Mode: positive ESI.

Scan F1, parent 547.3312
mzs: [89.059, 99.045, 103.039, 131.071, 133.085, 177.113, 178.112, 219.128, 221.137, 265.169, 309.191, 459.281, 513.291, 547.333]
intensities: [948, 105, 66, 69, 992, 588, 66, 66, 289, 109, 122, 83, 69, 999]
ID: Composition C24H51O13+; not identified further. Likely class: Organooxygen compounds. Estimated probability 0.99. Retention time: 3.1 min.
Assigned peaks: 89.059 C4H9O2+ | 99.045 C5H7O2+ | 103.039 C4H7O3+ | 131.071 C6H11O3+ | 133.085 C6H13O3+ | 221.137 C10H21O5+ | 309.191 C14H29O7+ | 459.281 C20H43O11+ | 513.291 C23H45O12+ | 547.333 C24H51O13+ (precursor)

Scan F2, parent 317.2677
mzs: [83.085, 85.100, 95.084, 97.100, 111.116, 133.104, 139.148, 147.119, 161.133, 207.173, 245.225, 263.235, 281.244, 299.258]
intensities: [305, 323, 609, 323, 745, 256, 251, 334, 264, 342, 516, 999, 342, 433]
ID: C18H37O4+; most likely C18H36O4 as [M+H]+. No structure assigned. Likely class: Fatty Acyls. Estimated probability 0.95. Retention time: 5.1 min.
Assigned peaks: 83.085 C6H11+ | 97.100 C7H13+ | 111.116 C8H15+ | 139.148 C10H19+ | 161.133 C12H17+ | 245.225 C18H29+ | 263.235 C18H31O+ | 299.258 C18H35O3+

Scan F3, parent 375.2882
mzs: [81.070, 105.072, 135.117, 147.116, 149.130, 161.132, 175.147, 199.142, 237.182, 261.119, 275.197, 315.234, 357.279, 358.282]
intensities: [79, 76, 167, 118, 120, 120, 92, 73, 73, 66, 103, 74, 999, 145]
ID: Composition C24H39O3+; not identified further. Likely class: Steroids and steroid derivatives. Estimated probability 1.00. Retention time: 5.4 min.
Assigned peaks: 81.070 C6H9+ | 135.117 C10H15+ | 147.116 C11H15+ | 161.132 C12H17+ | 175.147 C13H19+ | 357.279 C24H37O2+

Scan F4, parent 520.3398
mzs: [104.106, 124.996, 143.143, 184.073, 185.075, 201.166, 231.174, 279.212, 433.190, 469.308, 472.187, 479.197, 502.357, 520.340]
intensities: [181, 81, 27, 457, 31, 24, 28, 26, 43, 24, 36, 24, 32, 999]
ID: lysophosphatidylcholine; LPC 18:2; C26H50NO7P; [M+H]+. Retention time: 5.8 min.
Assigned peaks: 143.143 C9H19O+ | 184.073 C5H15NO4P+ | 231.174 C16H23O+ | 279.212 C21H27+ | 520.340 C26H51NO7P+ (precursor)

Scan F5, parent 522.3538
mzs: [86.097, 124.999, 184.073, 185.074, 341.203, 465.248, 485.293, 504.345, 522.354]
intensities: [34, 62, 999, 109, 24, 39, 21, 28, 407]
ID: Composition C26H53NO7P+; not identified further. Likely class: Glycerophospholipids. Estimated probability 0.97. Retention time: 6.0 min.
Assigned peaks: 124.999 C2H6O4P+ | 184.073 C5H15NO4P+ | 522.354 C26H53NO7P+ (precursor)

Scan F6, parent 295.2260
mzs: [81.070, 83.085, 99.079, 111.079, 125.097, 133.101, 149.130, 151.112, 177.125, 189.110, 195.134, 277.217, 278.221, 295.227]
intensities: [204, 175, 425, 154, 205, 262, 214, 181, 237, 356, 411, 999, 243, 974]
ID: Composition C18H31O3+; not identified further. Estimated probability 1.00. Retention time: 6.1 min.
Assigned peaks: 81.070 C6H9+ | 83.085 C6H11+ | 111.079 C7H11O+ | 125.097 C8H13O+ | 133.101 C10H13+ | 151.112 C10H15O+ | 277.217 C18H29O2+ | 295.227 C18H31O3+ (precursor)

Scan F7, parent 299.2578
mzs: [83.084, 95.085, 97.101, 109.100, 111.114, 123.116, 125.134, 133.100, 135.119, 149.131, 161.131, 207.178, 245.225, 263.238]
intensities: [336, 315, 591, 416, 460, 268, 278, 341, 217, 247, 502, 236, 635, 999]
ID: Composition C18H35O3+; not identified further. Likely class: Fatty Acyls. Estimated probability 1.00. Retention time: 6.1 min.
Assigned peaks: 95.085 C7H11+ | 97.101 C7H13+ | 123.116 C9H15+ | 133.100 C10H13+ | 161.131 C12H17+ | 245.225 C18H29+ | 263.238 C18H31O+

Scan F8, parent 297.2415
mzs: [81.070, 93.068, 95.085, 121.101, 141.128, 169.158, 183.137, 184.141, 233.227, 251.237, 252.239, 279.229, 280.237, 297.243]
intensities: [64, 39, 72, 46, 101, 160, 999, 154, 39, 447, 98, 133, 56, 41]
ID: Composition C18H33O3+; not identified further. Estimated probability 0.99. Retention time: 6.4 min.
Assigned peaks: 81.070 C6H9+ | 95.085 C7H11+ | 121.101 C9H13+ | 141.128 C9H17O+ | 169.158 C11H21O+ | 183.137 C11H19O2+ | 251.237 C17H31O+ | 279.229 C18H31O2+ | 297.243 C18H33O3+ (precursor)

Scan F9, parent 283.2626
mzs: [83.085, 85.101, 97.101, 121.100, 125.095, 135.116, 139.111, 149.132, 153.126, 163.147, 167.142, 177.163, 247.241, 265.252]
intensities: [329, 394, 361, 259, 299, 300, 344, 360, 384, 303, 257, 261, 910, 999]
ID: Composition C18H35O2+; not identified further. Estimated probability 1.00. Retention time: 6.5 min.
Assigned peaks: 83.085 C6H11+ | 85.101 C6H13+ | 97.101 C7H13+ | 121.100 C9H13+ | 125.095 C8H13O+ | 135.116 C10H15+ | 139.111 C9H15O+ | 149.132 C11H17+ | 153.126 C10H17O+ | 167.142 C11H19O+ | 247.241 C18H31+ | 265.252 C18H33O+

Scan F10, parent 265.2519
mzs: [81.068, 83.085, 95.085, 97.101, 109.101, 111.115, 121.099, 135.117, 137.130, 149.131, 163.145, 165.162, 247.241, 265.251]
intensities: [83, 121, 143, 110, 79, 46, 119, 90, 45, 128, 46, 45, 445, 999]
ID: Composition C18H33O+; not identified further. Estimated probability 1.00. Retention time: 6.5 min.
Assigned peaks: 83.085 C6H11+ | 95.085 C7H11+ | 97.101 C7H13+ | 109.101 C8H13+ | 135.117 C10H15+ | 149.131 C11H17+ | 247.241 C18H31+ | 265.251 C18H33O+ (precursor)

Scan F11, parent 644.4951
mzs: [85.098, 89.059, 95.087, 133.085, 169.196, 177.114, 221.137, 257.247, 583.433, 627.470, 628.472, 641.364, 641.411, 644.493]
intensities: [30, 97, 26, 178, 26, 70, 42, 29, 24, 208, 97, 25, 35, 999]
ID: Composition C32H70NO11+; not identified further. Likely class: Organooxygen compounds. Estimated probability 0.98. Retention time: 6.6 min.
Assigned peaks: 89.059 C4H9O2+ | 133.085 C6H13O3+ | 221.137 C10H21O5+ | 257.247 C16H33O2+ | 627.470 C32H67O11+ | 644.493 C32H70NO11+ (precursor)

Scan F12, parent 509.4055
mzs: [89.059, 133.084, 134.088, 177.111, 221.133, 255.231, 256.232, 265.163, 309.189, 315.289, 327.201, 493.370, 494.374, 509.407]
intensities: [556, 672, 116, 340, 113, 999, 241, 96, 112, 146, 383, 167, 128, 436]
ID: C27H57O8+; most likely C27H56O8 as [M+H]+. No structure assigned. Likely class: Organooxygen compounds. Estimated probability 0.93. Retention time: 7.0 min.
Assigned peaks: 255.231 C16H31O2+ | 265.163 C12H25O6+ | 309.189 C14H29O7+ | 315.289 C19H39O3+ | 327.201 C14H31O8+ | 493.370 C26H53O8+ | 509.407 C27H57O8+ (precursor)
Chance of each structure for C27H56O8 [M+H]+: 0.20 CCCCCCCCCCCCCOCCOCCOCCOCCOCCOCCOCCO | 0.05 CC(C)CCCCCCCCCCOCCOCCOCCOCCOCCOCCOCCO | 0.75 none of these

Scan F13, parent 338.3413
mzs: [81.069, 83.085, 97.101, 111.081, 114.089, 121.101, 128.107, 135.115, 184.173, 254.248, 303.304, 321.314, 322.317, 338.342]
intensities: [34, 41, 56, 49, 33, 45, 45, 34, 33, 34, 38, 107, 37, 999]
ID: C22H44NO+; most likely C22H43NO as [M+H]+. No structure assigned. Estimated probability 0.96. Retention time: 8.4 min.
Assigned peaks: 81.069 C6H9+ | 83.085 C6H11+ | 97.101 C7H13+ | 111.081 C7H11O+ | 121.101 C9H13+ | 128.107 C7H14NO+ | 254.248 C16H32NO+ | 303.304 C22H39+ | 321.314 C22H41O+ | 338.342 C22H44NO+ (precursor)

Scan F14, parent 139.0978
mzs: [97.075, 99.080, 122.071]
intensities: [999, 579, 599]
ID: C6H11N4+; most likely C6H10N4 as [M+H]+. No structure assigned. Estimated probability 0.96. Retention time: 9.8 min.
Assigned peaks: 97.075 C5H9N2+ | 122.071 C6H8N3+
Chance of each structure for C6H10N4 [M+H]+: 0.44 3,5-dimethylpyrazole-1-carboximidamide, Cc1cc(C)n(C(=N)N)n1 | 0.05 Cc1ncc(CN)c(N)n1 | 0.04 5,7-dimethyl-1H-1,2,4-triazepin-3-amine, CC1=CC(C)=NC(N)=NN1 | 0.47 none of these

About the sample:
Sample origin: Homo sapiens
Mass spectrometer: maXis
Study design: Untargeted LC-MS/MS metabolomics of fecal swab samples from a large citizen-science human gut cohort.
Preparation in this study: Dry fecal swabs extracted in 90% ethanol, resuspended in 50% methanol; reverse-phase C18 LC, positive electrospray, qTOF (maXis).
Material: feces
Extract: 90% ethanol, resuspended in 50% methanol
Dataset: AmericanGut3K dataset
